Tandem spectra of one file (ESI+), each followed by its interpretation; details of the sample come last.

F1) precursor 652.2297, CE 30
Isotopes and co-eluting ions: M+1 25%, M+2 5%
    148.061 ... 1000 (C5H10NO4+)
    130.050 ... 272 (C5H8NO3+)
    84.045 ... 204 (C4H6NO+)
    102.055 ... 126 (C4H8NO2+)
    85.029 ... 58 (C4H5O2+)
    163.060 ... 45 (C6H11O5+)
    145.050 ... 44 (C6H9O4+)
    127.039 ... 43 (C6H7O3+)
Call: The ion is best explained as C23H42NO20+. Elutes at 1.1 min.

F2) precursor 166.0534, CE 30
    74.024 ... 1000 (C2H4NO2+ loss of C3H8OS)
    56.050 ... 244 (C3H6N+)
    75.027 ... 225
    102.055 ... 183 (C4H8NO2+ (piece *CCC(N)C(=O)O))
    166.052 ... 166 (precursor)
    149.027 ... 157 (C5H9O3S+ loss of NH3)
Call: Level 2: Methionine sulfoxide | C5H11NO3S | [M+H]+ | CS(=O)CCC(N)C(=O)O A positional isomer or stereoisomer could give the same spectrum. Belongs to Organic acids and derivatives / Carboxylic acids and derivatives. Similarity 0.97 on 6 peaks. Elutes at 1.1 min.

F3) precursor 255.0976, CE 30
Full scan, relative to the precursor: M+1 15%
    123.055 ... 1000 (C6H7N2O+)
Call: C11H15N2O5, seen as [M]+. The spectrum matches Nicotinamide riboside, NC(=O)c1ccc[n+](C2OC(CO)C(O)C2O)c1 (MSI level 2). Isomers are not excluded. Belongs to Organic oxygen compounds / Organooxygen compounds. Elutes at 1.1 min.

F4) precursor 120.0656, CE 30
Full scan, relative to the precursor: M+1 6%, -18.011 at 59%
    74.060 ... 1000 (C3H8NO+ loss of CH2O2)
    56.050 ... 527 (C3H6N+ loss of CH2O2 + H2O)
    102.055 ... 265 (C4H8NO2+ loss of H2O)
    102.092 ... 167
    120.066 ... 87 (precursor)
    84.045 ... 56 (C4H6NO+ loss of 2 H2O)
    58.065 ... 55 (C3H8N+ loss of CH2O3)
Call: The ion is C4H10NO3+. Likely class: Carboxylic acids and derivatives. Possibly formed in the source. Elutes at 1.1 min.

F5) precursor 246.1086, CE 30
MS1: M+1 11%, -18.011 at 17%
    246.109 ... 1000 (precursor)
    114.066 ... 626 (C4H8N3O+)
    174.040 ... 120 (C6H8NO5+ loss of C3H8N2)
    132.077 ... 93 (C4H10N3O2+)
    228.099 ... 68
    186.088 ... 56 (C7H12N3O3+ loss of C2H4O2)
    73.029 ... 55 (C3H5O2+)
    147.113 ... 55 (C6H15N2O2+ loss of C3HNO3)
    72.081 ... 54 (C4H10N+)
    84.081 ... 50 (C5H10N+)
    129.102 ... 49 (C6H13N2O+)
    112.051 ... 39 (C4H6N3O+)
    130.087 ... 38 (C6H12NO2+)
    228.051 ... 38
Call: C9H16N3O5+; most likely C9H15N3O5 as [M+H]+. No structure assigned. Elutes at 1.1 min.

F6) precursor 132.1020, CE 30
    90.055 ... 1000 (C3H8NO2+ loss of C3H6)
    132.102 ... 114 (precursor)
Call: C6H14NO2+; most likely C6H13NO2 as [M+H]+. No structure assigned. Likely class: Carboxylic acids and derivatives. Elutes at 1.1 min.

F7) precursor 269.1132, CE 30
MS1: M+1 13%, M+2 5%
    130.086 ... 1000 (C6H12NO2+)
    84.081 ... 792 (C5H10N+)
    269.115 ... 114 (precursor)
    140.034 ... 57 (C6H6NO3+)
    156.077 ... 48
Call: The ion is C12H17N2O5+. Likely class: Carboxylic acids and derivatives. Elutes at 1.1 min.

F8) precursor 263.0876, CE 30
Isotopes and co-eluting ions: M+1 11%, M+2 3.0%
    263.088 ... 1000 (precursor)
    130.050 ... 741 (C5H8NO3+)
    148.061 ... 631 (C5H10NO4+)
    70.029 ... 502 (C3H4NO+)
    217.082 ... 473 (C8H13N2O5+ loss of CH2O2)
    102.055 ... 388 (C4H8NO2+)
    84.045 ... 383 (C4H6NO+)
    245.077 ... 229 (C9H13N2O6+ loss of H2O)
    74.024 ... 192 (C2H4NO2+)
    88.040 ... 139 (C3H6NO2+)
    228.051 ... 117 (C9H10NO6+ loss of H2O + NH3)
    182.045 ... 71 (C8H8NO4+ loss of CH7NO3)
    199.072 ... 66 (C8H11N2O4+ loss of CH2O2 + H2O)
    84.081 ... 64 (C5H10N+)
Call: C9H15N2O7+; most likely C9H14N2O7 as [M+H]+. No structure assigned. Elutes at 1.1 min.
Structure candidates for C9H14N2O7 [M+H]+, most likely first: beta-Asp-Glu, NC(CC(=O)NC(CCC(=O)O)C(=O)O)C(=O)O, p=0.28 | Asp-Glu, NC(CC(=O)O)C(=O)NC(CCC(=O)O)C(=O)O, p=0.04 | not listed, p=0.68

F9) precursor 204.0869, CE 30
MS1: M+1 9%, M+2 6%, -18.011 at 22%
    138.055 ... 1000 (C7H8NO2+ loss of CH6O3)
    126.055 ... 628 (C6H8NO2+ loss of C2H6O3)
    144.066 ... 557 (C6H10NO3+ loss of C2H4O2)
    204.086 ... 259 (precursor)
    186.076 ... 237 (C8H12NO4+ loss of H2O)
    84.045 ... 232 (C4H6NO+)
    168.066 ... 198 (C8H10NO3+ loss of 2 H2O)
    96.045 ... 138 (C5H6NO+)
    60.045 ... 125 (C2H6NO+)
    98.060 ... 124 (C5H8NO+)
    158.081 ... 107 (C7H12NO3+ loss of CH2O2)
    140.071 ... 73 (C7H10NO2+ loss of CH2O2 + H2O)
    97.029 ... 58 (C5H5O2+)
    84.081 ... 49 (C5H10N+)
Call: The ion is C8H14NO5+. Likely class: Organooxygen compounds. Elutes at 1.1 min.

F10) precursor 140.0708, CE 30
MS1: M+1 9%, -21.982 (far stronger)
    140.071 ... 1000 (precursor)
    96.045 ... 320 (C5H6NO+ loss of C2H4O)
    81.045 ... 72
    122.071 ... 52
    123.067 ... 13
Call: The ion is C7H10NO2+. Possibly formed in the source. Elutes at 1.1 min.

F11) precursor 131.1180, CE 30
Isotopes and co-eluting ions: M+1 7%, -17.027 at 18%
    114.091 ... 1000 (C6H12NO+ loss of NH3)
    72.081 ... 458 (C4H10N+ (piece *CCCCN))
    84.081 ... 318 (C5H10N+ loss of CH5NO)
    90.055 ... 262
    86.097 ... 196 (C5H12N+ loss of CH3NO)
    131.118 ... 182 (precursor)
    72.044 ... 88 (C3H6NO+ loss of C3H9N)
    69.070 ... 52
Call: Putatively N-acetylputrescine (C6H14N2O, [M+H]+): CC(=O)NCCCCN No standard was run, so an isomer is possible. Class: Carboximidic acids and derivatives. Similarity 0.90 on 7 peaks. Elutes at 1.1 min.

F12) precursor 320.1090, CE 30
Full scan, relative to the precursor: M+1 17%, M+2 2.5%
    148.061 ... 1000 (C5H10NO4+)
    102.055 ... 589 (C4H8NO2+)
    320.109 ... 546 (precursor)
    245.077 ... 516 (C9H13N2O6+ loss of C2H5NO2)
    187.072 ... 508 (C7H11N2O4+)
    159.077 ... 495 (C6H11N2O3+)
    217.082 ... 424 (C8H13N2O5+)
    84.045 ... 394 (C4H6NO+)
    130.050 ... 381 (C5H8NO3+)
    173.056 ... 347 (C6H9N2O4+)
    127.050 ... 343 (C5H7N2O2+)
    302.099 ... 322 (C11H16N3O7+ loss of H2O)
    284.088 ... 320 (C11H14N3O6+ loss of 2 H2O)
    145.061 ... 319 (C5H9N2O3+)
Call: C11H18N3O8+; most likely C11H17N3O8 as [M+H]+. No structure assigned. Elutes at 1.1 min.
Structure candidates for C11H17N3O8 [M+H]+, most likely first: Asp-Gly-Glu, NC(CC(=O)O)C(=O)NCC(=O)NC(CCC(=O)O)C(=O)O, p=0.26 | NC(CC(=O)NCC(=O)NC(CCC(=O)O)C(=O)O)C(=O)O (in silico), p=0.04 | not listed, p=0.70

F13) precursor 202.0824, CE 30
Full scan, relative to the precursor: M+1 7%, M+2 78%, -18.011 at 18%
    114.066 ... 1000 (C4H8N3O+ loss of C3H4O3)
    202.084 ... 242 (precursor)
Call: The ion is C7H12N3O4+. Possibly formed in the source. Elutes at 1.1 min.

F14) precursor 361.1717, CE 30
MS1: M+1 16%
    361.172 ... 1000 (precursor)
    256.129 ... 135 (C11H18N3O4+)
    319.161 ... 76 (C12H23N4O6+ loss of C2H2O)
    70.065 ... 62 (C4H8N+)
    112.051 ... 59 (C4H6N3O+)
    116.071 ... 47 (C5H10NO2+)
    343.161 ... 46 (C14H23N4O6+ loss of H2O)
    204.098 ... 43 (C7H14N3O4+)
    158.080 ... 39
    175.120 ... 25
    84.081 ... 24 (C5H10N+)
    302.136 ... 24 (C12H20N3O6+ loss of C2H5NO)
    147.113 ... 22 (C6H15N2O2+)
    238.119 ... 22 (C11H16N3O3+)
Call: C14H25N4O7+; most likely C14H24N4O7 as [M+H]+. No structure assigned. Likely class: Carboxylic acids and derivatives. Elutes at 1.1 min.
Structure candidates for C14H24N4O7 [M+H]+, most likely first: CC(=O)NC(CCCN=C1NC(=O)C(CC(O)C(O)CO)N1)C(=O)O (in silico), p=0.15 | CC(=O)NC(CCCN=C1NC(C)(O)C(O)C(C)(C(=O)O)N1)C(=O)O, p=0.06 | not listed, p=0.79

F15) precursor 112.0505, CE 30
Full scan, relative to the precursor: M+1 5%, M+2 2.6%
    112.051 ... 1000 (precursor)
    95.024 ... 66 (C4H3N2O+ loss of NH3)
    69.045 ... 31 (C3H5N2+ loss of HNCO)
    84.081 ... 17
    67.054 ... 11
    94.040 ... 11 (C4H4N3+ loss of H2O)
Call: The ion is C4H6N3O+. Elutes at 1.1 min.

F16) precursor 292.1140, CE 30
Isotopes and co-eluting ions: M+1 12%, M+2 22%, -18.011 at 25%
    274.103 ... 1000 (C10H16N3O6+ loss of H2O)
    256.093 ... 894 (C10H14N3O5+ loss of 2 H2O)
    159.077 ... 661 (C6H11N2O3+)
    120.066 ... 618 (C4H10NO3+)
    145.061 ... 313 (C5H9N2O3+)
    173.056 ... 263 (C6H9N2O4+)
    201.087 ... 261 (C8H13N2O4+ loss of C2H5NO3)
    74.060 ... 252 (C3H8NO+)
    203.066 ... 244 (C7H11N2O5+ loss of C3H7NO2)
    70.029 ... 227 (C3H4NO+)
    228.098 ... 180 (C9H14N3O4+ loss of CH2O2 + H2O)
    60.045 ... 179 (C2H6NO+)
    102.055 ... 176 (C4H8NO2+)
    121.029 ... 156 (C7H5O2+)
Call: C10H18N3O7+; most likely C10H17N3O7 as [M+H]+. No structure assigned. Elutes at 1.1 min.
Structure candidates for C10H17N3O7 [M+H]+, most likely first: Asp-Gly-Thr, CC(O)C(NC(=O)CNC(=O)C(N)CC(=O)O)C(=O)O, p=0.11 | not listed, p=0.89

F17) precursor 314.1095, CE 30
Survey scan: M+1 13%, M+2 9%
    152.057 ... 1000 (C5H6N5O+)
    314.109 ... 951 (precursor)
    296.099 ... 307 (C11H14N5O5+ loss of H2O)
    117.055 ... 119 (C5H9O3+)
    99.044 ... 91 (C5H7O2+)
    194.068 ... 66 (C7H8N5O2+)
    278.089 ... 65 (C11H12N5O4+ loss of 2 H2O)
    176.057 ... 62 (C7H6N5O+)
    202.072 ... 48 (C9H8N5O+)
Call: C11H16N5O6+; most likely C11H15N5O6 as [M+H]+. No structure assigned. Elutes at 1.1 min.
Structure candidates for C11H15N5O6 [M+H]+, most likely first: O=c1[nH]c(NC2OC(CO)C(O)C(O)C2O)nc2nc[nH]c12, p=0.06 | O=c1[nH]c(NC2C(O)OC(CO)C(O)C2O)nc2nc[nH]c12 (in silico), p=0.05 | not listed, p=0.89

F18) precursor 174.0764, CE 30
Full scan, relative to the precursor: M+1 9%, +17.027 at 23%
    128.071 ... 1000 (C6H10NO2+ loss of CH2O2)
    174.076 ... 486 (precursor)
    114.055 ... 191 (C5H8NO2+ loss of C2H4O2)
    82.066 ... 90 (C5H8N+ loss of C2H4O4)
    70.065 ... 63 (C4H8N+)
Call: C7H12NO4+; most likely C7H11NO4 as [M+H]+. No structure assigned. Likely class: Carboxylic acids and derivatives. Elutes at 1.1 min.

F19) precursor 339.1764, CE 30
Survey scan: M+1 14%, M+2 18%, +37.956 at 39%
    118.086 ... 1000 (C5H12NO2+)
    101.060 ... 236 (C5H9O2+)
    100.076 ... 88 (C5H10NO+)
    84.081 ... 40 (C5H10N+)
Call: Precursor ion composition C13H27N2O8+; no structure assigned. Elutes at 1.1 min.

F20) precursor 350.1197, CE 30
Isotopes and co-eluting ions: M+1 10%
    148.061 ... 1000 (C5H10NO4+)
    332.107 ... 685
    203.066 ... 511 (C7H11N2O5+)
    130.050 ... 509 (C5H8NO3+)
    217.082 ... 455 (C8H13N2O5+)
    259.093 ... 431 (C10H15N2O6+ loss of C2H5NO3)
    350.117 ... 417 (precursor)
    102.055 ... 370 (C4H8NO2+)
    175.072 ... 304 (C6H11N2O4+)
    84.045 ... 302 (C4H6NO+)
    157.061 ... 296 (C6H9N2O3+)
    60.045 ... 258 (C2H6NO+)
    235.093 ... 255 (C8H15N2O6+)
    70.029 ... 238 (C3H4NO+)
Call: C12H20N3O9+; most likely C12H19N3O9 as [M+H]+. No structure assigned. Elutes at 1.1 min.
Structure candidates for C12H19N3O9 [M+H]+, most likely first: NC(CC(=O)NC(CO)C(=O)NC(CCC(=O)O)C(=O)O)C(=O)O (in silico), p=0.12 | Asp-Ser-Glu, NC(CC(=O)O)C(=O)NC(CO)C(=O)NC(CCC(=O)O)C(=O)O, p=0.04 | not listed, p=0.84

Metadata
Mass spectrometer: Thermo Q Exactive Orbitrap
Run type: pooled QC
Run details: material: Feces; chromatography: Reversed phase; Thermo Hypersil GOLD aQ (100 x 2.1mm,1.9um)
Title: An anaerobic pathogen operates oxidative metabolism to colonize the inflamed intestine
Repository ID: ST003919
